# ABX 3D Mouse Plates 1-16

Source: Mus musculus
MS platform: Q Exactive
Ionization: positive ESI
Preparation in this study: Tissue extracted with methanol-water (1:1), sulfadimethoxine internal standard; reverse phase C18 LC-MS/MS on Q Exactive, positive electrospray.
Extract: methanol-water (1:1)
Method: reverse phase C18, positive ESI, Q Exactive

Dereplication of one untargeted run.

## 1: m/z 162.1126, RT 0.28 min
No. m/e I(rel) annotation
1 60.081 0.252 C3H10N+
2 85.029 0.083 C4H5O2+ loss of C3H11NO
3 102.091 0.087 C5H12NO+ loss of C2H4O2
4 103.039 0.347 C4H7O3+ loss of C3H9N
5 156.975 0.010
6 162.113 1.000 precursor
-> The ion is C7H16NO3+. Confidence 1.00.

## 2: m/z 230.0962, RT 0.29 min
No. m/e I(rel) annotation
1 60.081 0.335 C3H10N+ protonated trimethylamine
2 70.066 0.063
3 127.033 1.000 C5H7N2S+
4 142.087 0.090
5 186.106 0.443 C8H16N3S+ loss of CO2
6 230.096 0.143 precursor
-> C9H15N3O2S, seen as [M+H]+. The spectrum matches Ergothioneine, C[N+](C)(C)C(Cc1c[nH]c(=S)[nH]1)C(=O)[O-] (MSI level 2). Isomers are not excluded.

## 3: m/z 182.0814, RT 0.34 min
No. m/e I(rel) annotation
1 91.054 0.073 C7H7+ loss of C2H5NO3
2 119.049 0.244 C8H7O+ loss of CH5NO2
3 123.044 0.413 C7H7O2+ loss of C2H5NO
4 136.076 1.000 C8H10NO+ loss of CH2O2
5 137.080 0.038
6 147.044 0.201 C9H7O2+ loss of H2O + NH3
7 159.013 0.048
8 165.055 0.343 C9H9O3+ loss of NH3
-> Putatively Tyrosine (C9H11NO3, [M+H]+): OC(=O)C(N)Cc1ccc(O)cc1

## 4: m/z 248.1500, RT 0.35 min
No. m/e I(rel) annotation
1 60.081 0.108 C3H10N+
2 85.029 1.000 C4H5O2+
3 86.097 0.030
4 103.039 0.148 C4H7O3+
5 144.102 0.050 C7H14NO2+
6 150.056 0.087
7 189.076 0.161 C8H13O5+ loss of C3H9N
8 248.150 0.536 precursor
-> [M+H]+ of CAR 4:0;O, C11H21NO5; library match, given at the level the spectrum supports. Compound class: acylcarnitine.

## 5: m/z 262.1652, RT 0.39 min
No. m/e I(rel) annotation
1 59.050 0.040 C3H7O+
2 60.081 0.126 C3H10N+
3 85.029 1.000 C4H5O2+
4 86.097 0.064 C5H12N+
5 103.039 0.035
6 145.050 0.177 C6H9O4+
7 262.165 0.581 precursor
-> [M+H]+ of CAR 5:0;O, C12H23NO5 (rule-based lipid annotation).

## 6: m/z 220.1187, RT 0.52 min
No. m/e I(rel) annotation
1 60.045 0.111
2 72.045 0.083 C3H6NO+
3 84.960 0.061
4 85.065 0.076 C5H9O+
5 86.097 0.086 C5H12N+
6 90.055 1.000 C3H8NO2+
7 95.049 0.050 C6H7O+
8 98.024 0.084 C4H4NO2+
9 103.076 0.067 C5H11O2+
10 116.034 0.159 C4H6NO3+
11 124.076 0.126 C7H10NO+ loss of C2H8O4
12 132.102 0.085
13 142.086 0.082 C7H12NO2+ loss of C2H6O3
14 166.087 0.039 C9H12NO2+ loss of 3 H2O
15 184.097 0.212 C9H14NO3+ loss of 2 H2O
16 202.108 0.335 C9H16NO4+ loss of H2O
17 220.119 0.220 precursor
-> pantothenic acid, C9H17NO5, [M+H]+, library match (level 2). SMILES CC(C)(CO)C(O)C(=O)NCCC(=O)O. Class: Organooxygen compounds.

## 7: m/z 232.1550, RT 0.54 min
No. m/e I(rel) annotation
1 60.081 0.079 C3H10N+
2 74.060 0.079 C3H8NO+
3 85.029 1.000 C4H5O2+
4 173.081 0.122 C8H13O4+ loss of C3H9N
5 232.155 0.289 precursor
-> Fragments are those of a acylcarnitine. Mass fits CAR 4:0, C11H21NO4, as [M+H]+. Branching and the place of the chain on the backbone are not determined.

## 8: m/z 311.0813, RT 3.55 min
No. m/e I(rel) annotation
1 68.050 0.035
2 92.050 0.175 C6H6N+
3 108.045 0.391 C6H6NO+
4 110.060 0.041 C6H8NO+
5 127.050 0.033 C5H7N2O2+
6 154.061 0.042 C6H8N3O2+
7 155.069 0.053
8 156.012 0.733 C6H6NO2S+
9 156.077 1.000 C6H10N3O2+
10 157.081 0.030
11 173.058 0.045
12 218.023 0.121 C6H8N3O4S+ loss of C6H7N
13 230.080 0.032
14 236.034 0.072
15 245.104 0.191 C12H13N4O2+ loss of H2O2S
16 311.081 0.999 precursor
-> Sulfadimethoxine, C12H14N4O4S, [M+H]+, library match (level 2). SMILES COc1cc(NS(=O)(=O)c2ccc(N)cc2)nc(OC)n1 The spectrum does not separate it from Sulfadoxine (COc1ncnc(NS(=O)(=O)c2ccc(N)cc2)c1OC).

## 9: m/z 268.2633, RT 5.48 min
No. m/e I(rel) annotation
1 55.055 0.054 C4H7+
2 56.050 0.103 C3H6N+
3 57.070 0.038 C4H9+
4 60.045 0.028 C2H6NO+
5 67.055 0.080 C5H7+
6 69.070 0.095 C5H9+
7 79.054 0.042 C6H7+
8 81.070 0.080 C6H9+
9 83.086 0.066 C6H11+
10 93.070 0.052 C7H9+
11 95.086 0.092 C7H11+
12 97.101 0.050 C7H13+
13 107.086 0.038 C8H11+
14 109.101 0.039 C8H13+
15 121.101 0.032 C9H13+
16 238.253 0.149 C16H32N+ loss of CH2O
17 250.253 0.111 C17H32N+ loss of H2O
18 268.264 1.000 precursor
-> The ion is C17H34NO+. Confidence 1.00.

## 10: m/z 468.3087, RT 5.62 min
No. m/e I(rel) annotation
1 86.097 0.155 C5H12N+
2 104.107 0.752 C5H14NO+
3 184.074 1.000 C5H15NO4P+
4 350.938 0.037
5 468.309 0.118 precursor
-> lysophosphatidylcholine; LPC 14:0; C22H46NO7P; [M+H]+. The spectrum gives chain length, not branching or attachment site.

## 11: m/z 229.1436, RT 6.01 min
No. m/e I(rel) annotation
1 57.034 0.124 C3H5O+
2 59.050 0.043 C3H7O+
3 67.055 0.646 C5H7+
4 81.070 0.075 C6H9+
5 83.086 0.055 C6H11+
6 91.054 0.034
7 95.086 0.045 C7H11+
8 109.101 1.000 C8H13+
9 111.081 0.059 C7H11O+
10 119.086 0.089 C9H11+
11 137.096 0.040 C9H13O+ loss of C3H8O3
12 155.107 0.082 C9H15O2+ loss of C3H6O2
13 173.118 0.227 C9H17O3+ loss of C3H4O
14 229.144 0.323 precursor
-> Ion C12H21O4+, likely [M+H]+ of C12H20O4; structure open. Confidence 0.96.

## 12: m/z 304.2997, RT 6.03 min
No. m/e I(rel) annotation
1 58.066 0.170 C3H8N+
2 91.054 0.609 C7H7+
3 184.074 0.019
4 212.238 0.331 C14H30N+ loss of C7H8
5 213.242 0.021
6 304.300 1.000 precursor
-> Benzododecinium, CCCCCCCCCCCC[N+](C)(C)Cc1ccccc1 or a close isomer (C21H38N, [M]+). Likely class: Benzene and substituted derivatives. Confidence 0.97.
Chance of each structure for C21H38N [M]+: Benzododecinium, CCCCCCCCCCCC[N+](C)(C)Cc1ccccc1: 0.97; none of these: 0.03

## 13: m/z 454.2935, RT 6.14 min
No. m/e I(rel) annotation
1 57.034 0.045 C3H5O+
2 57.070 0.152 C4H9+
3 62.060 0.256 C2H8NO+
4 71.086 0.074 C5H11+
5 85.101 0.036
6 95.086 0.038
7 109.102 0.043 C8H13+
8 155.011 0.156 C3H8O5P+
9 182.138 0.034
10 187.205 0.035
11 239.279 0.035
12 282.278 0.048
13 313.273 1.000 C19H37O3+
14 333.171 0.055
15 334.178 0.041
16 351.185 0.086
17 352.189 0.050 C15H31NO6P+
18 369.193 0.054
-> [M+H]+ of LPE 16:0, C21H44NO7P (rule-based lipid annotation).

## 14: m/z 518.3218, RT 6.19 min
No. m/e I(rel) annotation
1 86.097 0.193 C5H12N+
2 104.107 1.000 C5H14NO+
3 146.982 0.157 C2H5NaO4P+
4 313.274 0.093 C19H37O3+
5 459.249 0.387 C21H41NaO7P+ loss of C3H9N
6 518.323 0.092 precursor
-> [M+Na]+ of LPC 16:0, C24H50NO7P; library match, given at the level the spectrum supports. Class: lysophosphatidylcholine.

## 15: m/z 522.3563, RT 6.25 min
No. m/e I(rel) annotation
1 86.097 0.118 C5H12N+
2 104.107 0.127 C5H14NO+
3 125.000 0.038
4 184.074 1.000 C5H15NO4P+
-> lysophosphatidylcholine; LPC 18:1; C26H52NO7P; [M+H]+.

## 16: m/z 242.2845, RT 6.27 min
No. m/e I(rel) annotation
1 57.070 0.388 C4H9+
2 71.086 0.357 C5H11+
3 75.933 0.024
4 81.070 0.035
5 84.960 0.039
6 85.102 0.229 C6H13+
7 154.835 0.031
8 236.879 0.045
9 242.284 1.000 precursor
-> The ion is C16H36N+. Likely class: Organonitrogen compounds. Confidence 1.00.

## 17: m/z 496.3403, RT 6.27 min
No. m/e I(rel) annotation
1 60.081 0.050 C3H10N+
2 86.097 0.203 C5H12N+
3 104.107 0.884 C5H14NO+
4 125.000 0.067 C2H6O4P+
5 184.074 1.000 C5H15NO4P+
6 478.330 0.044 C24H49NO6P+ loss of H2O
7 496.340 0.096 precursor
-> [M+H]+ of LPC 16:0, C24H50NO7P (rule-based lipid annotation). Branching and the place of the chain on the backbone are not determined.

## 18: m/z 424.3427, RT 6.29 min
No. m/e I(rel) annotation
1 60.081 0.144 C3H10N+
2 69.070 0.079 C5H9+
3 81.070 0.042 C6H9+
4 83.086 0.042 C6H11+
5 85.029 1.000 C4H5O2+
6 97.101 0.036
7 424.342 0.354 precursor
-> The ion is C25H46NO4+. Likely class: Fatty Acyls. Confidence 1.00.

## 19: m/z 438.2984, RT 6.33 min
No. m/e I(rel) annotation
1 84.081 0.117 C5H10N+
2 155.011 0.076 C3H8O5P+
3 266.284 1.000 C18H36N+
4 267.288 0.088
5 284.295 0.455 C18H38NO+
6 285.298 0.038
7 420.288 0.198 C21H43NO5P+ loss of H2O
8 438.298 0.156 precursor
-> [M+H]+ of C21H44NO6P. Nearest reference: LPE O-16:1; the fit is partial. Compound class: ether lysophosphatidylethanolamine.

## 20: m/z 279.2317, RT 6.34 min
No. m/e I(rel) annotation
1 67.055 0.705 C5H7+
2 69.070 0.057 C5H9+
3 81.070 0.988 C6H9+
4 93.070 0.061 C7H9+
5 95.086 1.000 C7H11+
6 105.070 0.057 C8H9+
7 107.086 0.049 C8H11+
8 109.101 0.380 C8H13+
9 121.101 0.120 C9H13+
10 123.117 0.249 C9H15+
11 131.086 0.048 C10H11+
12 133.102 0.112 C10H13+
13 135.117 0.050 C10H15+
14 137.133 0.197 C10H17+
15 151.148 0.053 C11H19+
16 159.117 0.051
17 173.133 0.098
18 279.232 0.379 precursor
-> The ion is C18H31O2+. Likely class: Fatty Acyls. Confidence 1.00.

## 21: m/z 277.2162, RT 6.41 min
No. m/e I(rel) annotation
1 67.055 0.165 C5H7+
2 79.055 0.224 C6H7+
3 81.070 0.255 C6H9+
4 83.086 0.086 C6H11+
5 91.054 0.087 C7H7+
6 93.070 0.596 C7H9+
7 95.086 0.185 C7H11+
8 105.070 0.093 C8H9+
9 107.085 0.306 C8H11+
10 111.080 0.205 C7H11O+
11 119.086 0.099 C9H11+
12 121.101 0.300 C9H13+
13 133.101 0.154 C10H13+
14 135.117 0.279 C10H15+
15 149.133 0.257 C11H17+
16 171.117 0.086
17 259.207 0.092 C18H27O+ loss of H2O
18 277.216 1.000 precursor
-> The ion is C18H29O2+. Likely class: Fatty Acyls. Confidence 1.00.

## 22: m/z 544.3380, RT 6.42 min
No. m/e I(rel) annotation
1 72.081 0.049 C4H10N+
2 86.096 0.240 C5H12N+
3 104.107 1.000 C5H14NO+
4 146.982 0.102 C2H5NaO4P+
5 153.923 0.048
6 388.199 0.051
7 400.151 0.051
8 455.815 0.055
9 455.877 0.066
10 485.262 0.391
11 504.587 0.052
-> Ion C26H52NNaO7P+, likely [M+Na]+ of C26H52NO7P; structure open. Likely class: Glycerophospholipids. Confidence 0.96.

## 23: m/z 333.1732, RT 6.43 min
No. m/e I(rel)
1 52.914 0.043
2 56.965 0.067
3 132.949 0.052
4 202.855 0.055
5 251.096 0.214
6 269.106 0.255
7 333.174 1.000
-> Unknown.

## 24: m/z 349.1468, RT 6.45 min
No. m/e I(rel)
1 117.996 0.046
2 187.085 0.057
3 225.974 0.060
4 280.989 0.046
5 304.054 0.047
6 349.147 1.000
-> Unknown.

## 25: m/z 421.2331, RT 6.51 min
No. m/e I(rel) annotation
1 108.954 0.024
2 146.982 0.543 C2H5NaO4P+
3 203.046 0.075
4 204.077 0.025
5 221.055 0.130 C6H15NaO5P+
6 230.872 0.026
7 289.029 0.024
8 321.144 0.374 C12H27NaO6P+
9 384.239 0.027
10 421.233 1.000 precursor
-> Ion C18H39NaO7P+, likely [M+Na]+ of C18H39O7P; structure open. Likely class: Organic phosphoric acids and derivatives. Confidence 1.00.
Chance of each structure for C18H39O7P [M+Na]+: Tri(butoxyethyl)phosphate, CCCCOCCOP(=O)(OCCOCCCC)OCCOCCCC: 0.17; none of these: 0.83

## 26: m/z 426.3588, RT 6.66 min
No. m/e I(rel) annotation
1 60.081 0.115 C3H10N+
2 85.029 1.000 C4H5O2+
3 426.359 0.380 precursor
-> Level 3: CAR 18:1 | C25H47NO4 | [M+H]+.

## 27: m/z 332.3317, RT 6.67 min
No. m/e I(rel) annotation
1 58.066 0.208 C3H8N+
2 91.054 0.695 C7H7+
3 92.058 0.024
4 240.269 0.295 C16H34N+ loss of C7H8
5 332.332 1.000 precursor
-> The ion is C23H42N+. Likely class: Benzene and substituted derivatives. Confidence 1.00.

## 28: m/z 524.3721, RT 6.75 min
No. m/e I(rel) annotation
1 86.097 0.138 C5H12N+
2 104.107 0.211 C5H14NO+
3 125.000 0.053 C2H6O4P+
4 184.074 1.000 C5H15NO4P+
-> Level 3: LPC 18:0 | C26H54NO7P | [M+H]+. The spectrum gives chain length, not branching or attachment site.

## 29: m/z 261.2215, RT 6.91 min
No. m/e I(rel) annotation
1 67.055 0.184 C5H7+
2 79.055 0.226 C6H7+
3 81.070 0.249 C6H9+
4 84.960 0.300
5 93.070 0.351 C7H9+
6 95.086 0.198 C7H11+
7 107.085 0.313 C8H11+
8 109.102 0.087 C8H13+
9 119.086 0.079 C9H11+
10 121.101 0.317 C9H13+
11 131.086 0.093 C10H11+
12 133.101 0.072 C10H13+
13 135.117 0.392 C10H15+
14 149.133 0.194 C11H17+
15 163.148 0.076 C12H19+ loss of C6H10O
16 173.133 0.090 C13H17+ loss of C5H12O
17 243.211 0.177 C18H27+ loss of H2O
18 261.222 1.000 precursor
-> The ion is C18H29O+. Confidence 1.00.
